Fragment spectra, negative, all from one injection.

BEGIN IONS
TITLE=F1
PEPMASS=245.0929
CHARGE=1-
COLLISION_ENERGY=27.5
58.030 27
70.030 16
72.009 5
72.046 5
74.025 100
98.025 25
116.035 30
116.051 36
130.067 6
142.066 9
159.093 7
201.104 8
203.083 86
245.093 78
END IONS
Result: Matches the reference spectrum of N-Acetyltryptophan. Formula C13H14N2O3, ion [M-H]-, structure CC(=O)NC(Cc1c[nH]c2ccccc12)C(=O)O. Regioisomers cannot be ruled out by MS2. Compound class: Carboxylic acids and derivatives. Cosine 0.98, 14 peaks.
Peak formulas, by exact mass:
  m/z 245.093 precursor
  m/z 203.083 C11H11N2O2-
  m/z 201.104 C12H13N2O-
  m/z 159.093 C10H11N2-
  m/z 142.066 C10H8N-
  m/z 130.067 C9H8N- (*Cc1c[nH]c2ccccc12)
  m/z 116.051 C8H6N- (*c1c[nH]c2ccccc12)
  m/z 116.035 C4H6NO3- (*C(NC(C)=O)C(=O)O)
  m/z 98.025 C4H4NO2-
  m/z 74.025 C2H4NO2- glycinate
  m/z 72.046 C3H6NO-
  m/z 72.009 C2H2NO2-
  m/z 70.030 C3H4NO-
  m/z 58.030 C2H4NO-

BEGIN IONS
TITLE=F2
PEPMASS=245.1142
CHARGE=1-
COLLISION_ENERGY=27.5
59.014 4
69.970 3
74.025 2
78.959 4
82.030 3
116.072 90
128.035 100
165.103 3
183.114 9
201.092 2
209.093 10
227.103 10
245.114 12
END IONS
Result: The ion is C10H17N2O5-. Class: Carboxylic acids and derivatives.
Peak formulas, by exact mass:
  m/z 245.114 precursor
  m/z 227.103 C10H15N2O4-
  m/z 209.093 C10H13N2O3-
  m/z 183.114 C9H15N2O2-
  m/z 128.035 C5H6NO3-
  m/z 116.072 C5H10NO2-
  m/z 59.014 C2H3O2-

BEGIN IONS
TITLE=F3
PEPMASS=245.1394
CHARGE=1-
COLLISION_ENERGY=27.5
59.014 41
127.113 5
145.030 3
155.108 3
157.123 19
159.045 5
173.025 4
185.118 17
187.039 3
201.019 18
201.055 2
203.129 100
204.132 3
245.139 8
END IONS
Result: The ion is C12H21O5-.
Peak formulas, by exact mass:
  m/z 245.139 precursor
  m/z 203.129 C10H19O4-
  m/z 185.118 C10H17O3-
  m/z 157.123 C9H17O2-
  m/z 127.113 C8H15O-
  m/z 59.014 C2H3O2-

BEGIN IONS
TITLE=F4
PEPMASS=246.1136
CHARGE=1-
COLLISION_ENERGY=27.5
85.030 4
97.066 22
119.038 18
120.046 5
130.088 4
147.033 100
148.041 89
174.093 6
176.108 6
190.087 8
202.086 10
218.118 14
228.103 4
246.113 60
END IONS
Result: The ion is C14H16NO3-.
Peak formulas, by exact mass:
  m/z 246.113 precursor
  m/z 218.118 C13H16NO2-
  m/z 190.087 C11H12NO2-
  m/z 176.108 C11H14NO-
  m/z 174.093 C11H12NO-
  m/z 148.041 C8H6NO2-
  m/z 147.033 C8H5NO2-•
  m/z 130.088 C6H12NO2-
  m/z 120.046 C7H6NO-
  m/z 119.038 C7H5NO-•
  m/z 97.066 C6H9O-

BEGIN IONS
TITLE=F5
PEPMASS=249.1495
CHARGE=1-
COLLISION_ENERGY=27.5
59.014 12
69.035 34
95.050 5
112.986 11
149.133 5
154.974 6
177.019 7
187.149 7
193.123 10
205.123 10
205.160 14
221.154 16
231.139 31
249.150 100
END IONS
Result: The ion is C15H21O3-. Class: Fatty Acyls.
Peak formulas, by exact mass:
  m/z 249.150 precursor
  m/z 231.139 C15H19O2-
  m/z 205.160 C14H21O-
  m/z 205.123 C13H17O2-
  m/z 193.123 C12H17O2-
  m/z 187.149 C14H19-
  m/z 149.133 C11H17-
  m/z 95.050 C6H7O-
  m/z 69.035 C4H5O-
  m/z 59.014 C2H3O2-

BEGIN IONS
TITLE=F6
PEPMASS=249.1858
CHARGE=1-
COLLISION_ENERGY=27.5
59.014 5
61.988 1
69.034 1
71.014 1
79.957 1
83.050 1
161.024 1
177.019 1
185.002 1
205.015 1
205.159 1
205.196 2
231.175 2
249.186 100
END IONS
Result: The ion is C16H25O2-. Class: Fatty Acyls.
Peak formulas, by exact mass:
  m/z 249.186 precursor
  m/z 231.175 C16H23O-
  m/z 205.196 C15H25-
  m/z 83.050 C5H7O-
  m/z 71.014 C3H3O2-
  m/z 69.034 C4H5O-
  m/z 59.014 C2H3O2-

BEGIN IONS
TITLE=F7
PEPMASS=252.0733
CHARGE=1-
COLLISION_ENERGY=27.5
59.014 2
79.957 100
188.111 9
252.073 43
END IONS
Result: C9H18NO3S2-; most likely C9H19NO3S2 as [M-H]-. No structure assigned.
Peak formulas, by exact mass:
  m/z 252.073 precursor
  m/z 188.111 C9H18NOS-
Structure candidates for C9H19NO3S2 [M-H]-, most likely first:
  0.07 O=S(=O)(O)SCCNCCCCC1CC1 (in silico)
  0.05 CCCCN(CCCC)C(=S)S(=O)(=O)O (in silico)
  0.03 O=S(=O)(O)SCCNCCC1CCCC1 (in silico)
  0.85 none of these

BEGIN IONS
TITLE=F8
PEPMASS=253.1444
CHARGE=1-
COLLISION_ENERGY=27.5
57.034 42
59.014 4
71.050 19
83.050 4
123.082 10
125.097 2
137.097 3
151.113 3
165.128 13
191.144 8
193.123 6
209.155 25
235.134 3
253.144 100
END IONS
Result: The ion is C14H21O4-.
Peak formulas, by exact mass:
  m/z 253.144 precursor
  m/z 235.134 C14H19O3-
  m/z 209.155 C13H21O2-
  m/z 193.123 C12H17O2-
  m/z 191.144 C13H19O-
  m/z 165.128 C11H17O-
  m/z 151.113 C10H15O-
  m/z 137.097 C9H13O-
  m/z 125.097 C8H13O-
  m/z 123.082 C8H11O-
  m/z 83.050 C5H7O-
  m/z 71.050 C4H7O-
  m/z 59.014 C2H3O2-
  m/z 57.034 C3H5O-

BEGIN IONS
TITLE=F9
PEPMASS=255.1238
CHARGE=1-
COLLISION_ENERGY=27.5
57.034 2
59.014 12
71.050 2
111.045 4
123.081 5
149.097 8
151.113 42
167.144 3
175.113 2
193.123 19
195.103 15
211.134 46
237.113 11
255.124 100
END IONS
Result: The ion is C13H19O5-.
Peak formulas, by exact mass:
  m/z 255.124 precursor
  m/z 237.113 C13H17O4-
  m/z 211.134 C12H19O3-
  m/z 195.103 C11H15O3-
  m/z 193.123 C12H17O2-
  m/z 175.113 C12H15O-
  m/z 167.144 C11H19O-
  m/z 151.113 C10H15O-
  m/z 149.097 C10H13O-
  m/z 123.081 C8H11O-
  m/z 111.045 C6H7O2-
  m/z 71.050 C4H7O-
  m/z 59.014 C2H3O2-
  m/z 57.034 C3H5O-

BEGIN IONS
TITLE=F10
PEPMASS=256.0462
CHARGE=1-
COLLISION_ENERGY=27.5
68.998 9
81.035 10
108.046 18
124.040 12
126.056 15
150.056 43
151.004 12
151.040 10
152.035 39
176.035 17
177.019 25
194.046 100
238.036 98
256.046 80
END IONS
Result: C10H10NO7-; most likely C10H11NO7 as [M-H]-. No structure assigned. Class: Carboxylic acids and derivatives.
Peak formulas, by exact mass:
  m/z 256.046 precursor
  m/z 238.036 C10H8NO6-
  m/z 194.046 C9H8NO4-
  m/z 177.019 C9H5O4-
  m/z 176.035 C9H6NO3-
  m/z 152.035 C7H6NO3-
  m/z 151.040 C8H7O3-
  m/z 150.056 C8H8NO2-
  m/z 126.056 C6H8NO2-
  m/z 124.040 C6H6NO2-
  m/z 108.046 C6H6NO-
  m/z 81.035 C5H5O-
  m/z 68.998 C3HO2-
Structure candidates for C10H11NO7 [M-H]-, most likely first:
  0.18 NC(Cc1c(O)cc(O)c(C(=O)O)c1O)C(=O)O (in silico)
  0.82 none of these

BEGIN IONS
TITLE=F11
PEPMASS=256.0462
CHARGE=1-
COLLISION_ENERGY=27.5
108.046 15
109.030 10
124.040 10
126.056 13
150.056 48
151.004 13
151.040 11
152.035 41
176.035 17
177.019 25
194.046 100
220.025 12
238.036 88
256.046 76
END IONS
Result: C10H10NO7-; most likely C10H11NO7 as [M-H]-. No structure assigned. Class: Carboxylic acids and derivatives.
Peak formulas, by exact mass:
  m/z 256.046 precursor
  m/z 238.036 C10H8NO6-
  m/z 220.025 C10H6NO5-
  m/z 194.046 C9H8NO4-
  m/z 177.019 C9H5O4-
  m/z 176.035 C9H6NO3-
  m/z 152.035 C7H6NO3-
  m/z 151.040 C8H7O3-
  m/z 150.056 C8H8NO2-
  m/z 126.056 C6H8NO2-
  m/z 124.040 C6H6NO2-
  m/z 109.030 C6H5O2-
  m/z 108.046 C6H6NO-
Structure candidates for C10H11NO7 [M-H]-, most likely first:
  0.18 NC(Cc1c(O)cc(O)c(C(=O)O)c1O)C(=O)O (in silico)
  0.82 none of these

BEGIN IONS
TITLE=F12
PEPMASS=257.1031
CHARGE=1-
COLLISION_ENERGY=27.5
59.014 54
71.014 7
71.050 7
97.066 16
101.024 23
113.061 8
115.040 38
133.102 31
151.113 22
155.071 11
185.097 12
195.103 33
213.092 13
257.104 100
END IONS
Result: C12H17O6-; most likely C12H18O6 as [M-H]-. No structure assigned.
Peak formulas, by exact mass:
  m/z 257.104 precursor
  m/z 195.103 C11H15O3-
  m/z 155.071 C8H11O3-
  m/z 151.113 C10H15O-
  m/z 133.102 C10H13-
  m/z 115.040 C5H7O3-
  m/z 113.061 C6H9O2-
  m/z 101.024 C4H5O3-
  m/z 97.066 C6H9O-
  m/z 71.050 C4H7O-
  m/z 71.014 C3H3O2-
  m/z 59.014 C2H3O2-

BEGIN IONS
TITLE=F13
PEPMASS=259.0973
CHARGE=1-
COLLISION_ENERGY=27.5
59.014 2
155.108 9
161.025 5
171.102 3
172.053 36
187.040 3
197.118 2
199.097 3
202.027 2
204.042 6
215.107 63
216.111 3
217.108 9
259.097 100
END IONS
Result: The ion is C15H15O4-.
Peak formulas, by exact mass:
  m/z 259.097 precursor
  m/z 215.107 C14H15O2-
  m/z 204.042 C11H8O4-•
  m/z 187.040 C11H7O3-
  m/z 172.053 C11H8O2-•
  m/z 161.025 C9H5O3-

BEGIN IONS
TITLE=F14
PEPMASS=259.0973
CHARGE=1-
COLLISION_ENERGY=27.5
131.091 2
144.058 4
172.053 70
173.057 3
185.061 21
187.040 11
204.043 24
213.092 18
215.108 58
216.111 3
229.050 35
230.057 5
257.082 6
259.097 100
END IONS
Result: The ion is C15H15O4-.
Peak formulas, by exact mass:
  m/z 259.097 precursor
  m/z 229.050 C13H9O4-
  m/z 215.108 C14H15O2-
  m/z 213.092 C14H13O2-
  m/z 204.043 C11H8O4-•
  m/z 187.040 C11H7O3-
  m/z 185.061 C12H9O2-
  m/z 172.053 C11H8O2-•

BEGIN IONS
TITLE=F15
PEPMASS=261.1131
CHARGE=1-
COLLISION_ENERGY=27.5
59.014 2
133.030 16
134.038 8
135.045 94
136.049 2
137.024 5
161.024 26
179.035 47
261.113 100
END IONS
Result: C15H17O4-; most likely C15H18O4 as [M-H]-. No structure assigned. Class: Cinnamic acids and derivatives.
Peak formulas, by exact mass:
  m/z 261.113 precursor
  m/z 179.035 C9H7O4-
  m/z 161.024 C9H5O3-
  m/z 137.024 C7H5O3-
  m/z 135.045 C8H7O2-
  m/z 133.030 C8H5O2-
Structure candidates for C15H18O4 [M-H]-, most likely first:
  0.16 CCC=CCCOC(=O)C=Cc1ccc(O)c(O)c1 (in silico)
  0.13 cyclohexyl (E)-3-(3,4-dihydroxyphenyl)prop-2-enoate, O=C(C=Cc1ccc(O)c(O)c1)OC1CCCCC1
  0.71 none of these

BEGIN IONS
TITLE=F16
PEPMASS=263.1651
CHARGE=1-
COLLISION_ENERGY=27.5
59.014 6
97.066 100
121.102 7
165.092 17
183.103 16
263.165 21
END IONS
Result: C16H23O3-; most likely C16H24O3 as [M-H]-. No structure assigned. Class: Fatty Acyls.
Peak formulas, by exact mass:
  m/z 263.165 precursor
  m/z 183.103 C10H15O3-
  m/z 165.092 C10H13O2-
  m/z 121.102 C9H13-
  m/z 97.066 C6H9O-
  m/z 59.014 C2H3O2-

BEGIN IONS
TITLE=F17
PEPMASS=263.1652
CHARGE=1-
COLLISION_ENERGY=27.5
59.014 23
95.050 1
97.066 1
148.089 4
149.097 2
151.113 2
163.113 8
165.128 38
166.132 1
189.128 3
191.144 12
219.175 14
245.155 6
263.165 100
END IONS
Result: C16H23O3-; most likely C16H24O3 as [M-H]-. No structure assigned. Class: Fatty Acyls.
Peak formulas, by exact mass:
  m/z 263.165 precursor
  m/z 245.155 C16H21O2-
  m/z 219.175 C15H23O-
  m/z 191.144 C13H19O-
  m/z 189.128 C13H17O-
  m/z 165.128 C11H17O-
  m/z 163.113 C11H15O-
  m/z 151.113 C10H15O-
  m/z 149.097 C10H13O-
  m/z 148.089 C10H12O-•
  m/z 59.014 C2H3O2-
Structure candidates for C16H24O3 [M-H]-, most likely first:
  0.32 dinor-OPDA, CCC=CCC1C(=O)C=CC1CCCCCC(=O)O
  0.17 7-(2-butyl-5-oxocyclopent-3-en-1-ylidene)heptanoic acid, CCCCC1C=CC(=O)C1=CCCCCCC(=O)O
  0.51 none of these

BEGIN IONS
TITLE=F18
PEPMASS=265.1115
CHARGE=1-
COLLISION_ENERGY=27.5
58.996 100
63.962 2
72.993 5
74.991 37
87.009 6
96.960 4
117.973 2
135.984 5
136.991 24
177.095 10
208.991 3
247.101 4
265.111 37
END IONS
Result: C11H21O5S-; most likely C11H22O5S as [M-H]-. No structure assigned.
Peak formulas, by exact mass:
  m/z 265.111 precursor
  m/z 247.101 C11H19O4S-
  m/z 177.095 C8H17O2S-
  m/z 136.991 C3H5O4S-
  m/z 87.009 C3H3O3-
  m/z 74.991 C2H3OS-
  m/z 72.993 C2HO3-
  m/z 58.996 C2H3S-

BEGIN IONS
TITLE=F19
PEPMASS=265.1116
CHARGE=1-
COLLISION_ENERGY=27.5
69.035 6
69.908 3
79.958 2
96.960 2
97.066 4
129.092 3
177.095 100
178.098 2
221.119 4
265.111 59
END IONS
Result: C11H21O5S-; most likely C11H22O5S as [M-H]-. No structure assigned. Class: Sulfonyls.
Peak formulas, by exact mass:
  m/z 265.111 precursor
  m/z 177.095 C8H17O2S-
  m/z 69.035 C4H5O-

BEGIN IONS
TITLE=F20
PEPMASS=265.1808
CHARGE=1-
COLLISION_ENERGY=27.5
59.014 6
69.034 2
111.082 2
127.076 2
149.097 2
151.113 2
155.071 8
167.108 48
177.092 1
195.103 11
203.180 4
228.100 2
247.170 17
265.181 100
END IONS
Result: The ion is C16H25O3-. Class: Fatty Acyls.
Peak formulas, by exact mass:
  m/z 265.181 precursor
  m/z 247.170 C16H23O2-
  m/z 195.103 C11H15O3-
  m/z 167.108 C10H15O2-
  m/z 155.071 C8H11O3-
  m/z 149.097 C10H13O-
  m/z 127.076 C7H11O2-
  m/z 111.082 C7H11O-
  m/z 69.034 C4H5O-
  m/z 59.014 C2H3O2-

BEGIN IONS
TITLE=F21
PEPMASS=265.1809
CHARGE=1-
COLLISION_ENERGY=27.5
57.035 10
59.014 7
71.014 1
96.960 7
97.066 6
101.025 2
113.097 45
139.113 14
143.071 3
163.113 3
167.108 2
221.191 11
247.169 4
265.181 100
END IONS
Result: The ion is C16H25O3-. Class: Fatty Acyls.
Peak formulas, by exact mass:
  m/z 265.181 precursor
  m/z 221.191 C15H25O-
  m/z 167.108 C10H15O2-
  m/z 163.113 C11H15O-
  m/z 143.071 C7H11O3-
  m/z 139.113 C9H15O-
  m/z 113.097 C7H13O-
  m/z 97.066 C6H9O-
  m/z 59.014 C2H3O2-
  m/z 57.035 C3H5O-

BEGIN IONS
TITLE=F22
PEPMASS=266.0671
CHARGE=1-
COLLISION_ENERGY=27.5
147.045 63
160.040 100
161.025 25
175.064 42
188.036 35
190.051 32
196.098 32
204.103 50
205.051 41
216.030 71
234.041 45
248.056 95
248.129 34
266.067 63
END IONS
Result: The ion is C12H12NO6-.
Peak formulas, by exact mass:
  m/z 266.067 precursor
  m/z 248.056 C12H10NO5-
  m/z 234.041 C11H8NO5-
  m/z 216.030 C11H6NO4-
  m/z 205.051 C11H9O4-
  m/z 190.051 C10H8NO3-
  m/z 188.036 C10H6NO3-
  m/z 175.064 C10H9NO2-•
  m/z 161.025 C9H5O3-
  m/z 160.040 C9H6NO2-
  m/z 147.045 C9H7O2-

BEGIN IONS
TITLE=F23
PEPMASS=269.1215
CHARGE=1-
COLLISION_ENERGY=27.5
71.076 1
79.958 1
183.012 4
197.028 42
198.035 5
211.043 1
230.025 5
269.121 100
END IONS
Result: C14H21O3S-; most likely C14H22O3S as [M-H]-. No structure assigned. Class: Benzene and substituted derivatives.
Peak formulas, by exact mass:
  m/z 269.121 precursor
  m/z 198.035 C9H10O3S-•
  m/z 197.028 C9H9O3S-
  m/z 183.012 C8H7O3S-
Structure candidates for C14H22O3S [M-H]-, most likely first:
  0.19 4-(2,4,4-trimethylpentan-2-yl)benzenesulfonic acid, CC(C)(C)CC(C)(C)c1ccc(S(=O)(=O)O)cc1
  0.13 4-(2-methylheptan-2-yl)benzenesulfonic acid, CCCCCC(C)(C)c1ccc(S(=O)(=O)O)cc1
  0.68 none of these

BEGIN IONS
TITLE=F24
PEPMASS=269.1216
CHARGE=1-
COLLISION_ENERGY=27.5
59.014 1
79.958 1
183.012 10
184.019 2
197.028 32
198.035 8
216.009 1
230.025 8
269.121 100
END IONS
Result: C14H21O3S-; most likely C14H22O3S as [M-H]-. No structure assigned. Class: Benzene and substituted derivatives.
Peak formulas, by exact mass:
  m/z 269.121 precursor
  m/z 198.035 C9H10O3S-•
  m/z 197.028 C9H9O3S-
  m/z 183.012 C8H7O3S-
Structure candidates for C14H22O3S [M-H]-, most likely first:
  0.19 4-(2,4,4-trimethylpentan-2-yl)benzenesulfonic acid, CC(C)(C)CC(C)(C)c1ccc(S(=O)(=O)O)cc1
  0.13 4-(2-methylheptan-2-yl)benzenesulfonic acid, CCCCCC(C)(C)c1ccc(S(=O)(=O)O)cc1
  0.68 none of these

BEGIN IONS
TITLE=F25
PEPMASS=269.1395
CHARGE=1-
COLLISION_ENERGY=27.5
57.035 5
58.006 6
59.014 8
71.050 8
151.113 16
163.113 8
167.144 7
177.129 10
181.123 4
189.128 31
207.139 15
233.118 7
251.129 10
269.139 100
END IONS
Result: C14H21O5-; most likely C14H22O5 as [M-H]-. No structure assigned.
Peak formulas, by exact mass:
  m/z 269.139 precursor
  m/z 251.129 C14H19O4-
  m/z 233.118 C14H17O3-
  m/z 207.139 C13H19O2-
  m/z 189.128 C13H17O-
  m/z 181.123 C11H17O2-
  m/z 177.129 C12H17O-
  m/z 167.144 C11H19O-
  m/z 163.113 C11H15O-
  m/z 151.113 C10H15O-
  m/z 71.050 C4H7O-
  m/z 59.014 C2H3O2-
  m/z 57.035 C3H5O-

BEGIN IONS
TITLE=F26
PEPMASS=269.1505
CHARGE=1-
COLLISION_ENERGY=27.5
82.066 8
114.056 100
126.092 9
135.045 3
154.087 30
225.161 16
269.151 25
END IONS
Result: The ion is C13H21N2O4-. Class: Carboxylic acids and derivatives.
Peak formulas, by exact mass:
  m/z 269.151 precursor
  m/z 225.161 C12H21N2O2-
  m/z 154.087 C8H12NO2-
  m/z 126.092 C7H12NO-
  m/z 114.056 C5H8NO2-
  m/z 82.066 C5H8N-

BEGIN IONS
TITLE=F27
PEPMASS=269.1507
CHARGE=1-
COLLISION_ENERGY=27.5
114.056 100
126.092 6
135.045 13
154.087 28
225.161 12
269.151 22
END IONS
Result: The ion is C13H21N2O4-. Class: Carboxylic acids and derivatives.
Peak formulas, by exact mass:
  m/z 269.151 precursor
  m/z 225.161 C12H21N2O2-
  m/z 154.087 C8H12NO2-
  m/z 135.045 C8H7O2-
  m/z 126.092 C7H12NO-
  m/z 114.056 C5H8NO2-

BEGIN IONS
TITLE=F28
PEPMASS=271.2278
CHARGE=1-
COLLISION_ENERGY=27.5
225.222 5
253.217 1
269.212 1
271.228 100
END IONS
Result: The ion is C16H31O3-. Class: Fatty Acyls.
Peak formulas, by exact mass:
  m/z 271.228 precursor
  m/z 253.217 C16H29O2-
  m/z 225.222 C15H29O-

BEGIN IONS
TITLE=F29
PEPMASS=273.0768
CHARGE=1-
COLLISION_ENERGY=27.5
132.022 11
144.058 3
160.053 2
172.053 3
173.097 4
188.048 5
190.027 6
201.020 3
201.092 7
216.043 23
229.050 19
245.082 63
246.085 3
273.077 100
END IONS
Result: C15H13O5-; most likely C15H14O5 as [M-H]-. No structure assigned.
Peak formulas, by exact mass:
  m/z 273.077 precursor
  m/z 245.082 C14H13O4-
  m/z 229.050 C13H9O4-
  m/z 216.043 C12H8O4-•
  m/z 201.092 C13H13O2-
  m/z 173.097 C12H13O-

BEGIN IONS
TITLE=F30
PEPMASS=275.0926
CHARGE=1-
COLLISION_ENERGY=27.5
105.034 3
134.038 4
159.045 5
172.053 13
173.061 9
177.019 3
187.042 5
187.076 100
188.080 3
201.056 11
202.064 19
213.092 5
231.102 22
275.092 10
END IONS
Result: The ion is C15H15O5-.
Peak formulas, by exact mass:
  m/z 275.092 precursor
  m/z 231.102 C14H15O3-
  m/z 213.092 C14H13O2-
  m/z 202.064 C12H10O3-•
  m/z 201.056 C12H9O3-
  m/z 187.076 C12H11O2-
  m/z 187.042 C11H7O3-
  m/z 173.061 C11H9O2-
  m/z 172.053 C11H8O2-•
  m/z 159.045 C10H7O2-

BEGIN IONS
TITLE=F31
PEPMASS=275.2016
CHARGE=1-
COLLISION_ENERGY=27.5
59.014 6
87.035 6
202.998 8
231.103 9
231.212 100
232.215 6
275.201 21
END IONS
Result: The ion is C18H27O2-. Class: Fatty Acyls.
Peak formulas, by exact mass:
  m/z 275.201 precursor
  m/z 231.212 C17H27-
  m/z 59.014 C2H3O2-

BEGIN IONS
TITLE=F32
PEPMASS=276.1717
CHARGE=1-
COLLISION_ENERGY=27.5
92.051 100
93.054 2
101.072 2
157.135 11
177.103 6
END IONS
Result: Best ion formula, uncertain: C15H22N3O2-.
Peak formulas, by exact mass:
  m/z 177.103 C10H13N2O-
  m/z 157.135 C8H17N2O-
  m/z 92.051 C6H6N-
Structure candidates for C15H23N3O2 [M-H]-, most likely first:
  0.12 1-(tert-butylcarbamoyl)-3-phenyl-1-propan-2-ylurea, CC(C)N(C(=O)Nc1ccccc1)C(=O)NC(C)(C)C
  0.03 4-[[(2S)-2-amino-3-methylbutanoyl]amino]-N-propylbenzamide, CCCNC(=O)c1ccc(NC(=O)C(N)C(C)C)cc1
  0.85 none of these

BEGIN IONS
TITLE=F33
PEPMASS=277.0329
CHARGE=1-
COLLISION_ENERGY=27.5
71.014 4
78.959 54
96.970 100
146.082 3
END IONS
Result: C6H14O10P-; most likely C6H15O10P as [M-H]-. No structure assigned. Class: Organic phosphoric acids and derivatives.
Peak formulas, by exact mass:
  m/z 96.970 H2O4P-
  m/z 78.959 O3P-
Structure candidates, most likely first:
  0.29 O=P(O)(O)OC(O)C(O)C(O)C(O)C(O)CO as [M-H]-
  0.16 Xylitol 5-phosphate, O=P(O)(O)OCC(O)C(O)C(O)CO as [M+HCOO]-
  0.03 O=P(O)(O)OCC(O)C(O)C(O)C(O)C(O)O as [M-H]- (in silico)
  0.52 none of these

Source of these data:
Organism listed for the study: Adiantum capillus-veneris
Acquired on: Q Exactive
Dataset: Reference metabolome of Adiantum capillus-veneris, several tissues, redundant spectra removed
